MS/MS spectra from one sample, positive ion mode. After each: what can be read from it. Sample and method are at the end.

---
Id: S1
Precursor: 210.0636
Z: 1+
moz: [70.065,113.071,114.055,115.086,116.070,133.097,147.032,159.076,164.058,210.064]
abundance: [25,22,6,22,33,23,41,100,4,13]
ann: ["C4H8N+ (C2H5ClN2O3 lost)","C5H9N2O+ (CH4ClNO2 lost)","C5H8NO2+ (CH5ClN2O lost)","C5H11N2O+ (CH2ClNO2 lost)","C5H10NO2+ (CH3ClN2O lost)","C5H13N2O2+ (CClNO lost)","C5H8ClN2O+ (CH5NO2 lost)","C6H11N2O3+ (H2ClN lost)","C5H11ClN3O+ (CH2O2 lost)","C6H13ClN3O3+ precursor"]
Interpretation: Likely formula C6H12ClN3O3 ([M+H]+, ion C6H13ClN3O3+). Likely class: Carboxylic acids and derivatives. tR 2.2 min.
Candidates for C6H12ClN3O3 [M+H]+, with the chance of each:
  NC(CCCNC(=O)NCl)C(=O)O (in silico) 0.23
  other 0.77

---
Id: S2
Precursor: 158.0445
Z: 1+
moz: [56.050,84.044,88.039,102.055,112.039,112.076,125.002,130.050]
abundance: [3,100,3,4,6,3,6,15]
ann: [null,"C4H6NO+ (C2H2O3 lost)",null,"C4H8NO2+ (C2O2 lost)","C5H6NO2+ (CH2O2 lost)",null,null,"C5H8NO3+ (CO lost)"]
Interpretation: Composition C6H8NO4+; not identified further. tR 2.2 min.

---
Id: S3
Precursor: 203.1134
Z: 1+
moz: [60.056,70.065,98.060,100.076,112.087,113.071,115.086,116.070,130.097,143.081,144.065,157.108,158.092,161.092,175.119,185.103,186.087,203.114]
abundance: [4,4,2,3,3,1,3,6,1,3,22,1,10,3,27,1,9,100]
ann: [null,"C4H8N+ (C3H7N3O3 lost)","C5H8NO+ (C2H7N3O2 lost)","C5H10NO+ (C2H5N3O2 lost)","C5H10N3+ (C2H5NO3 lost)","C5H9N2O+ (C2H6N2O2 lost)","C5H11N2O+ (C2H4N2O2 lost)","C5H10NO2+ (C2H5N3O lost)","C5H12N3O+ (C2H3NO2 lost)","C6H11N2O2+ (CH4N2O lost)","C6H10NO3+ (CH5N3 lost)","C6H13N4O+ (CH2O2 lost)","C6H12N3O2+ (CH3NO lost)","C6H13N2O3+ (CH2N2 lost)","C6H15N4O2+ (CO lost)","C7H13N4O2+ (H2O lost)","C7H12N3O3+ (NH3 lost)","C7H15N4O3+ precursor"]
Interpretation: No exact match. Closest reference: C4:0 N-Acyl Arginine, CCCC(=O)NC(CCCN=C(N)N)C(=O)O ([M+H]+ 245.1608), shifted by -42.0470 (-C3H6). Formula C7H14N4O3, [M+H]+. tR 2.3 min.

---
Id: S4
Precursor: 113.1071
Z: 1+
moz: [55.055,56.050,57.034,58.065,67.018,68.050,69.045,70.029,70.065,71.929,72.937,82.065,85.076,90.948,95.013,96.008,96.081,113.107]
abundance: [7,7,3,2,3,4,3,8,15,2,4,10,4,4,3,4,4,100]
ann: ["C4H7+ (C2H6N2 lost)","C3H6N+ (C3H7N lost)",null,"C3H8N+ (C3H5N lost)",null,"C4H6N+ (C2H7N lost)","C3H5N2+ (C3H8 lost)",null,"C4H8N+ (C2H5N lost)",null,null,"C5H8N+ (CH5N lost)","C4H9N2+ (C2H4 lost)",null,null,null,"C6H10N+ (NH3 lost)","C6H13N2+ precursor"]
Interpretation: Likely formula C6H12N2 ([M+H]+, ion C6H13N2+). tR 2.3 min.

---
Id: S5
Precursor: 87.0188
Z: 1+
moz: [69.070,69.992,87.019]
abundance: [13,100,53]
ann: [null,"C2NO2+ (NH3 lost)","C2H3N2O2+ precursor"]
Interpretation: Likely formula C2H2N2O2 ([M+H]+, ion C2H3N2O2+). tR 2.4 min.

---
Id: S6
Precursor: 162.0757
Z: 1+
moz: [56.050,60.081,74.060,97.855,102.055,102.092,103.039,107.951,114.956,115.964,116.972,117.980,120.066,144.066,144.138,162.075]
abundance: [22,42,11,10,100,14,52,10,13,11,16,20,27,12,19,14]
ann: ["C3H6N+ (C3H6O4 lost)","C3H10N+ (C3H2O4 lost)","C3H8NO+ (C3H4O3 lost)",null,"C4H8NO2+ (C2H4O2 lost)",null,"C4H7O3+ (C2H5NO lost)",null,null,null,null,null,"C4H10NO3+ (C2H2O lost)","C6H10NO3+ (H2O lost)",null,"C6H12NO4+ precursor"]
Interpretation: Composition C6H12NO4+; not identified further. Likely class: Carboxylic acids and derivatives. tR 2.4 min.

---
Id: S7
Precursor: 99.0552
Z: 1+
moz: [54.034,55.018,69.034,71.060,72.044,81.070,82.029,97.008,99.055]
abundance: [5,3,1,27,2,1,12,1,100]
ann: ["C3H4N+ (CH3NO lost)","C3H3O+ (CH4N2 lost)",null,"C3H7N2+ (CO lost)","C3H6NO+ (HCN lost)",null,"C4H4NO+ (NH3 lost)",null,"C4H7N2O+ precursor"]
Interpretation: Composition C4H7N2O+; not identified further. tR 2.4 min.

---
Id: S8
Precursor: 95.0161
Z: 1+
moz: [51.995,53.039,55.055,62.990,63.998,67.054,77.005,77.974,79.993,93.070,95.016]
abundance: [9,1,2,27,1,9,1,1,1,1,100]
ann: [null,null,null,"CH3OS+ (CH4O lost)",null,null,null,null,null,null,"C2H7O2S+ precursor"]
Interpretation: Composition C2H7O2S+; not identified further. Likely class: Sulfonyls. tR 2.5 min.

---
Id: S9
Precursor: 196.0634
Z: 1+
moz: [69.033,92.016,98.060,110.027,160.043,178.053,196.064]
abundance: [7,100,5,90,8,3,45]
ann: ["C4H5O+ (C2H9NO3S lost)","C2H6NOS+ (C4H8O3 lost)","C5H8NO+ (CH6O3S lost)","C2H8NO2S+ (C4H6O2 lost)","C6H10NO2S+ (2 H2O lost)",null,"C6H14NO4S+ precursor"]
Interpretation: Likely formula C6H13NO4S ([M+H]+, ion C6H14NO4S+). tR 2.5 min.
Candidates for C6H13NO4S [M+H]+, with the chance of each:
  CC(CC(=O)O)S(=O)(=O)CCN (in silico) 0.14
  other 0.86

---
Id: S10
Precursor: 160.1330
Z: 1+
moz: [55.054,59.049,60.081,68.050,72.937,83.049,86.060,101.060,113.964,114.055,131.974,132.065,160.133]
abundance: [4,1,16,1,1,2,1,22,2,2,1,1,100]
ann: ["C4H7+ (C4H11NO2 lost)",null,"C3H10N+ (C5H8O2 lost)",null,null,"C5H7O+ (C3H11NO lost)",null,"C5H9O2+ (C3H9N lost)",null,null,null,null,"C8H18NO2+ precursor"]
Interpretation: Composition C8H18NO2+; not identified further. tR 2.5 min.

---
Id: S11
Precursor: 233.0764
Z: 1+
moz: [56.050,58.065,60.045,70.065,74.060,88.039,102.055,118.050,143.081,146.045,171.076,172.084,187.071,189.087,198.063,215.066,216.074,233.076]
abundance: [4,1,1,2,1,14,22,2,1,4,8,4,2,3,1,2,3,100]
ann: ["C3H6N+ (C5H7NO6 lost)","C3H8N+ (C5H5NO6 lost)","C2H6NO+ (C6H7NO5 lost)","C4H8N+ (C4H5NO6 lost)","C3H8NO+ (C5H5NO5 lost)","C3H6NO2+ (C5H7NO4 lost)","C4H8NO2+ (C4H5NO4 lost)","C4H8NO3+ (C4H5NO3 lost)","C6H11N2O2+ (C2H2O4 lost)","C5H8NO4+ (C3H5NO2 lost)","C7H11N2O3+ (CH2O3 lost)",null,"C7H11N2O4+ (CH2O2 lost)","C7H13N2O4+ (CO2 lost)",null,"C8H11N2O5+ (H2O lost)","C8H12N2O5+•","C8H13N2O6+ precursor"]
Interpretation: Composition C8H13N2O6+; not identified further. Likely class: Carboxylic acids and derivatives. tR 2.5 min.

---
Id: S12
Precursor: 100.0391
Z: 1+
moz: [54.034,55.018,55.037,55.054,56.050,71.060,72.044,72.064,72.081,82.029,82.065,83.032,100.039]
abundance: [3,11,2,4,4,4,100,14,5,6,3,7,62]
ann: [null,"C3H3O+ (CH3NO lost)",null,null,"C3H6N+ (CO2 lost)",null,"C3H6NO+ (CO lost)",null,null,"C4H4NO+ (H2O lost)",null,null,"C4H6NO2+ precursor"]
Interpretation: Likely formula C4H5NO2 ([M+H]+, ion C4H6NO2+). tR 2.5 min.
Candidates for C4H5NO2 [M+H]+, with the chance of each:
  Succinimide, O=C1CCC(=O)N1 0.33
  5-iminooxolan-2-one, N=C1CCC(=O)O1 0.12
  other 0.55

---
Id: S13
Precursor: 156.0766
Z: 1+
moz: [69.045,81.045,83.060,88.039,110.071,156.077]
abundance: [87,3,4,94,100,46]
ann: ["C3H5N2+ (C3H5NO2 lost)","C4H5N2+ from *Cn1cccn1","C4H7N2+ from *Cn1cccn1","C3H6NO2+ (C3H4N2 lost)","C5H8N3+ (CH2O2 lost)","C6H10N3O2+ precursor"]
Interpretation: C6H9N3O2, seen as [M+H]+. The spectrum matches 3-(1-Pyrazolyl)-alanine, NC(Cn1cccn1)C(=O)O (MSI level 2). Compound class: Organic acids and derivatives / Carboxylic acids and derivatives. tR 2.5 min.

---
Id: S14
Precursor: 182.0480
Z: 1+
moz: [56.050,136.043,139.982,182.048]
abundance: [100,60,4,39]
ann: ["C3H6N+ (C2H6O4S lost)","C4H10NO2S+ (CH2O2 lost)",null,"C5H12NO4S+ precursor"]
Interpretation: Composition C5H12NO4S+; not identified further. Likely class: Carboxylic acids and derivatives. May be an in-source fragment. tR 2.6 min.

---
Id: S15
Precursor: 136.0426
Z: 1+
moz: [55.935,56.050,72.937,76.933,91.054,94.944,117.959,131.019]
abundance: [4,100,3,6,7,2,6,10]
ann: [null,"C3H6N+ (CH4O2S lost)",null,null,null,null,null,null]
Interpretation: Composition C4H10NO2S+; not identified further. May be an in-source fragment. tR 2.6 min.

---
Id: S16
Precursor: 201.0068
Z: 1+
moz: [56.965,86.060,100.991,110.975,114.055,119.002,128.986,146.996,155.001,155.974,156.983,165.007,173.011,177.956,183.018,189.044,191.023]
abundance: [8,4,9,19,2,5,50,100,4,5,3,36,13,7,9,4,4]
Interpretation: Not annotated. tR 2.6 min.

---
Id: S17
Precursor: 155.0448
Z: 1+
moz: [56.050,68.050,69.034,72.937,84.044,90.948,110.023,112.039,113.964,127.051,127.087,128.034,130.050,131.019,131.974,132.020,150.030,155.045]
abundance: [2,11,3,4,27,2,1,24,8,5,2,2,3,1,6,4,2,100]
ann: ["C3H6N+ (C3HNO3 lost)","C4H6N+ (C2HNO3 lost)","C4H5O+ (C2H2N2O2 lost)",null,"C4H6NO+ (C2HNO2 lost)",null,"C5H4NO2+ (CH3NO lost)","C5H6NO2+ (HNCO lost)",null,"C5H7N2O2+ (CO lost)",null,"C5H6NO3+ (HCN lost)",null,null,null,null,null,"C6H7N2O3+ precursor"]
Interpretation: Composition C6H7N2O3+; not identified further. tR 2.6 min.
Candidates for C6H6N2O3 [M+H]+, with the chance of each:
  2-(2,4-dioxo-1H-pyrimidin-5-yl)acetaldehyde, O=CCc1c[nH]c(=O)[nH]c1=O 0.11
  other 0.89

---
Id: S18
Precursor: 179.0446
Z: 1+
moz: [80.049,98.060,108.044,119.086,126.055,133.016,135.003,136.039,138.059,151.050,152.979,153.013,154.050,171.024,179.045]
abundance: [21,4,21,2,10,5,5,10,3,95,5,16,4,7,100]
ann: ["C5H6N+ (C3HNO3 lost)",null,"C6H6NO+ (C2HNO2 lost)",null,null,null,null,"C7H6NO2+ (HNCO lost)",null,"C7H7N2O2+ (CO lost)",null,null,null,null,"C8H7N2O3+ precursor"]
Interpretation: Composition C8H7N2O3+; not identified further. tR 2.6 min.
Candidates, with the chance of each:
  4-(2,4-dioxo-1H-pyrimidin-5-yl)but-3-enoic acid, O=C(O)CC=Cc1c[nH]c(=O)[nH]c1=O as [M+H-H2O]+ 0.15
  3-(2,4-dioxo-1H-pyrimidin-5-yl)-2-methylprop-2-enoic acid, CC(=Cc1c[nH]c(=O)[nH]c1=O)C(=O)O as [M+H-H2O]+ 0.04
  5-(2-furanylmethylidene)imidazolidine-2,4-dione, O=C1NC(=O)C(=Cc2ccco2)N1 as [M+H]+ 0.03
  other 0.78

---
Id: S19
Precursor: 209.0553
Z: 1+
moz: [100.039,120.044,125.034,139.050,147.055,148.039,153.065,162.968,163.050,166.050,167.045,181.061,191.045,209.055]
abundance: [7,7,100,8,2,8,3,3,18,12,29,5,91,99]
ann: ["C4H6NO2+ (C5H3NO2 lost)","C7H6NO+ (C2H3NO3 lost)","C5H5N2O2+ (C4H4O2 lost)","C6H7N2O2+ (C3H2O2 lost)",null,"C8H6NO2+ (CH3NO2 lost)",null,null,"C8H7N2O2+ (CH2O2 lost)","C8H8NO3+ (HNCO lost)","C7H7N2O3+ (C2H2O lost)","C8H9N2O3+ (CO lost)","C9H7N2O3+ (H2O lost)","C9H9N2O4+ precursor"]
Interpretation: Composition C9H9N2O4+; not identified further. tR 2.6 min.

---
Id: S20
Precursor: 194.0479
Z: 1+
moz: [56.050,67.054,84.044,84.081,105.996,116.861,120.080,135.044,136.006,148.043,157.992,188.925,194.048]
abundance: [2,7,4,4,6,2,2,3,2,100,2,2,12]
ann: [null,"C5H7+ (CH5NO4S lost)",null,"C5H10N+ (CH2O4S lost)","C2H4NO2S+ (C4H8O2 lost)",null,null,null,null,"C5H10NO2S+ (CH2O2 lost)",null,null,"C6H12NO4S+ precursor"]
Interpretation: Likely formula C6H11NO4S ([M+H]+, ion C6H12NO4S+). Likely class: Carboxylic acids and derivatives. tR 2.7 min.
Candidates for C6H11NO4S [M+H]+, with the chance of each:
  2-amino-3-prop-2-enylsulfonylpropanoic acid, C=CCS(=O)(=O)CC(N)C(=O)O (in silico) 0.07
  5-methyl-1,1-dioxo-1,4-thiazinane-3-carboxylic acid, CC1CS(=O)(=O)CC(C(=O)O)N1 0.03
  other 0.90

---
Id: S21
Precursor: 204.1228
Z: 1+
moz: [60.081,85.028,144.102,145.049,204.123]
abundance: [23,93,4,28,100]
ann: ["C3H10N+ (C6H8O4 lost)","C4H5O2+ (C5H13NO2 lost)",null,"C6H9O4+ (C3H9N lost)","C9H18NO4+ precursor"]
Interpretation: Composition C9H18NO4+; not identified further. Likely class: Carboxylic acids and derivatives. tR 2.7 min.

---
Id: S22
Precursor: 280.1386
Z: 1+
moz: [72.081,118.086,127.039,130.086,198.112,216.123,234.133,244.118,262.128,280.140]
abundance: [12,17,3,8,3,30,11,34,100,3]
ann: ["C4H10N+","C5H12NO2+ (C6H10O5 lost)","C6H7O3+ (C5H15NO4 lost)",null,"C10H16NO3+ (CH6O4 lost)","C10H18NO4+ (CH2O2 + H2O lost)","C10H20NO5+ (CH2O2 lost)","C11H18NO5+ (2 H2O lost)","C11H20NO6+ (H2O lost)","C11H22NO7+ precursor"]
Interpretation: Level 3: related to the [M+H]+ ion of a known compound, CC(C)CC(NC(C=O)C(O)C(O)C(O)CO)C(=O)O, with -CH2 (-14.0157 Da). So [M+H]+ of C11H21NO7. Treat the relationship as a lead only. tR 2.7 min.

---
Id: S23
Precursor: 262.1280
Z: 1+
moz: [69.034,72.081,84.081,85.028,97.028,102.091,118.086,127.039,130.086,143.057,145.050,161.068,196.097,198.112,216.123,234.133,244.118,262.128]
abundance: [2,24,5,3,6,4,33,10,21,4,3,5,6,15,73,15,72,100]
ann: [null,"C4H10N+ (C7H10O6 lost)","C5H10N+ (C6H10O6 lost)",null,"C5H5O2+ (C6H15NO4 lost)","C5H12NO+ (C6H8O5 lost)","C5H12NO2+ (C6H8O4 lost)","C6H7O3+ (C5H13NO3 lost)","C6H12NO2+ (C5H8O4 lost)",null,null,null,"C10H14NO3+ (CH6O3 lost)","C10H16NO3+ (CH2O2 + H2O lost)","C10H18NO4+ (CH2O2 lost)","C10H20NO5+ (CO lost)","C11H18NO5+ (H2O lost)","C11H20NO6+ precursor"]
Interpretation: Composition C11H20NO6+; not identified further. Likely class: Carboxylic acids and derivatives. tR 2.7 min.

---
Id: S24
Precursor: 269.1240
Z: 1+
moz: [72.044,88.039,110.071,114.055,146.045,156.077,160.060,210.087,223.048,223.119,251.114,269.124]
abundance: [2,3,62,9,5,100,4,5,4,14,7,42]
ann: ["C3H6NO+ (C8H11N3O3 lost)",null,"C5H8N3+ histidine immonium","C5H8NO2+ from *C(=O)CCNC(C)=O",null,"C6H10N3O2+ from *NC(Cc1cnc[nH]1)C(=O)O",null,"C9H12N3O3+ from *CCC(=O)NC(Cc1cnc[nH]1)C(=O)O",null,"C10H15N4O2+ (CH2O2 lost)","C11H15N4O3+ (H2O lost)","C11H17N4O4+ precursor"]
Interpretation: [M+H]+, C11H16N4O4, CC(=O)NCCC(=O)NC(Cc1cnc[nH]1)C(=O)O, N-Acetyl-L-carnosine [level 2]. Compound class: Organic acids and derivatives > Peptidomimetics. tR 2.7 min.

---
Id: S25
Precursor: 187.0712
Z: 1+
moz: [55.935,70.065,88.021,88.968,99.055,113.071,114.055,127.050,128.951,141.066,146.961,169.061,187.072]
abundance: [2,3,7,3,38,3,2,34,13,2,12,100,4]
ann: [null,null,null,null,"C4H7N2O+ (C3H4O3 lost)",null,null,"C5H7N2O2+ (C2H4O2 lost)",null,null,null,"C7H9N2O3+ (H2O lost)","C7H11N2O4+ precursor"]
Interpretation: Likely formula C7H10N2O4 ([M+H]+, ion C7H11N2O4+). tR 2.7 min.
Candidates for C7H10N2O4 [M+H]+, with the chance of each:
  aspartyl-alanyl-diketopiperazine, CC1NC(=O)C(CC(=O)O)NC1=O 0.17
  other 0.83

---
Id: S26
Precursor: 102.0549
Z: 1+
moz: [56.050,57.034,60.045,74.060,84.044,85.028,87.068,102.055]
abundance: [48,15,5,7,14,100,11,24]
ann: ["C3H6N+ (CH2O2 lost)","C3H5O+ (CH3NO lost)","C2H6NO+ (C2H2O lost)","C3H8NO+ (CO lost)","C4H6NO+ (H2O lost)","C4H5O2+ (NH3 lost)",null,"C4H8NO2+ precursor"]
Interpretation: Composition C4H8NO2+; not identified further. May be an in-source fragment. tR 2.7 min.

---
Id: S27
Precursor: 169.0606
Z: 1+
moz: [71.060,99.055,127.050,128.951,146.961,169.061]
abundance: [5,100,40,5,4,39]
ann: ["C3H7N2+ (C4H2O3 lost)","C4H7N2O+ (C3H2O2 lost)","C5H7N2O2+ (C2H2O lost)",null,null,"C7H9N2O3+ precursor"]
Interpretation: Composition C7H9N2O3+; not identified further. tR 2.7 min.

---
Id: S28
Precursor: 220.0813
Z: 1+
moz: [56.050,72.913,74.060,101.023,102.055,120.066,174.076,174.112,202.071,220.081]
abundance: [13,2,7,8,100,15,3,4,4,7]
ann: ["C3H6N+ (C5H8O6 lost)",null,"C3H8NO+ (C5H6O5 lost)","C4H5O3+ from *C(=O)CCC(=O)O","C4H8NO2+ from *CCC(N)C(=O)O","C4H10NO3+ from *OCCC(N)C(=O)O","C7H12NO4+ (CH2O2 lost)",null,"C8H12NO5+ (H2O lost)","C8H14NO6+ precursor"]
Interpretation: O-succinyl-homoserine, C8H13NO6, [M+H]+, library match (level 2). SMILES NC(CCOC(=O)CCC(=O)O)C(=O)O. Belongs to Organic acids and derivatives > Carboxylic acids and derivatives. tR 2.7 min.

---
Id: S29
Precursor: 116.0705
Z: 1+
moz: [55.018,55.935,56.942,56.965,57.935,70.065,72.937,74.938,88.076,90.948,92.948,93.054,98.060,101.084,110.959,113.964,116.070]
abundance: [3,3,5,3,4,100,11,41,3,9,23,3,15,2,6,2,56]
ann: [null,null,null,null,null,"C4H8N+ (CH2O2 lost)",null,null,null,null,null,null,"C5H8NO+ (H2O lost)",null,null,null,"C5H10NO2+ precursor"]
Interpretation: Composition C5H10NO2+; not identified further. Likely class: Carboxylic acids and derivatives. May be an in-source fragment. tR 2.7 min.

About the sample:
Source: Homo sapiens
Material: plasma
Method: LC-MS/MS positive, data-dependent MS2 setting IE0
Data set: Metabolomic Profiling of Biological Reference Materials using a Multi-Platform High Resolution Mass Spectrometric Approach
Keywords: Metabolomics, Biofluid
